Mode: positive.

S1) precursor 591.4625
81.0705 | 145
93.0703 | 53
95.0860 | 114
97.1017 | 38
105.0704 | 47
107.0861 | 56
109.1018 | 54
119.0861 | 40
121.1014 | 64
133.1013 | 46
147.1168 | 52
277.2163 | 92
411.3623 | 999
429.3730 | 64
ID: Tentative composition C36H63O6+. This ion alone may not settle the call. Confidence 0.81. RT 7.1 min.
Annotated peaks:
  429.3730 C29H49O2+ (C7H14O4 lost)
  411.3623 C29H47O+ (C7H16O5 lost)
  277.2163 C18H29O2+
  109.1018 C8H13+
  107.0861 C8H11+
  105.0704 C8H9+
  95.0860 C7H11+
  93.0703 C7H9+
  81.0705 C6H9+

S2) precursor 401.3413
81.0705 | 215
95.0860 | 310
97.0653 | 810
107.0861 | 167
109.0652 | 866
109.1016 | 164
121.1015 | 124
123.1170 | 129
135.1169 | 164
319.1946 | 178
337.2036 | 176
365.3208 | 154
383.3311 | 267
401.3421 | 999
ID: Composition C27H45O2+; not identified further. Likely class: Steroids and steroid derivatives. Confidence 1.00. RT 7.4 min.
Annotated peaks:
  401.3421 C27H45O2+ (precursor)
  383.3311 C27H43O+ (H2O lost)
  365.3208 C27H41+ (2 H2O lost)
  123.1170 C9H15+
  109.1016 C8H13+
  109.0652 C7H9O+
  107.0861 C8H11+
  97.0653 C6H9O+
  95.0860 C7H11+
  81.0705 C6H9+

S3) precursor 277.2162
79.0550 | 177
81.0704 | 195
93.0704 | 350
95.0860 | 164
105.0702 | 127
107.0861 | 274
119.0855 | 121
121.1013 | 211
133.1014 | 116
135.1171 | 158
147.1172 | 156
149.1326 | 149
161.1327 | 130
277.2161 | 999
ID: Composition C18H29O2+; not identified further. Confidence 1.00. RT 7.2 min.
Annotated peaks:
  277.2161 C18H29O2+ (precursor)
  161.1327 C12H17+ (C6H12O2 lost)
  149.1326 C11H17+ (C7H12O2 lost)
  119.0855 C9H11+ (C9H18O2 lost)
  107.0861 C8H11+ (C10H18O2 lost)
  105.0702 C8H9+ (C10H20O2 lost)
  95.0860 C7H11+ (C11H18O2 lost)
  93.0704 C7H9+ (C11H20O2 lost)
  81.0704 C6H9+ (C12H20O2 lost)
  79.0550 C6H7+ (C12H22O2 lost)

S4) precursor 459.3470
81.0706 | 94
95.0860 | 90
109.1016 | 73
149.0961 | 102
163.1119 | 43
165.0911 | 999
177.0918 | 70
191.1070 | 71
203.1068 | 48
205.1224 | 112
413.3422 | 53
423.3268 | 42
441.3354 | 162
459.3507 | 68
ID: Composition C29H47O4+; not identified further. Likely class: Prenol lipids. Confidence 1.00. RT 7.5 min.
Annotated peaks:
  459.3507 C29H47O4+ (precursor)
  423.3268 C29H43O2+ (2 H2O lost)
  413.3422 C28H45O2+ (CH2O2 lost)
  205.1224 C13H17O2+
  203.1068 C13H15O2+
  191.1070 C12H15O2+
  177.0918 C11H13O2+
  165.0911 C10H13O2+
  163.1119 C11H15O+
  149.0961 C10H13O+
  109.1016 C8H13+
  95.0860 C7H11+
  81.0706 C6H9+

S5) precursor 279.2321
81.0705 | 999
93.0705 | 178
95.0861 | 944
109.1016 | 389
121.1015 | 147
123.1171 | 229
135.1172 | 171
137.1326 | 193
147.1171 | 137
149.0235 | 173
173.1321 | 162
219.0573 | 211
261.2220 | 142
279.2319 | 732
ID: [M+H]+ of C18H30O2. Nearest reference: FA 18:3; the fit is partial. The chain is known only by its carbons and double bonds. Class: fatty acid. RT 7.4 min.
Annotated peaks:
  279.2319 C18H31O2+ (precursor)
  261.2220 C18H29O+ (H2O lost)
  137.1326 C10H17+ (C8H14O2 lost)
  123.1171 C9H15+ (C9H16O2 lost)
  109.1016 C8H13+ (C10H18O2 lost)
  95.0861 C7H11+ (C11H20O2 lost)
  93.0705 C7H9+ (C11H22O2 lost)
  81.0705 C6H9+ (C12H22O2 lost)

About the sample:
Source: Mus musculus
Acquired on: Q Exactive
Health: healthy
Material: feces
Extract: methanol-water (4:1)
Time: day 68
Treatment: iron-supplemented diet (0.6% Fe)
Method: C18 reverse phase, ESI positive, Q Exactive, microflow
Project: 09182020 Mouse diet study microflow
Tags: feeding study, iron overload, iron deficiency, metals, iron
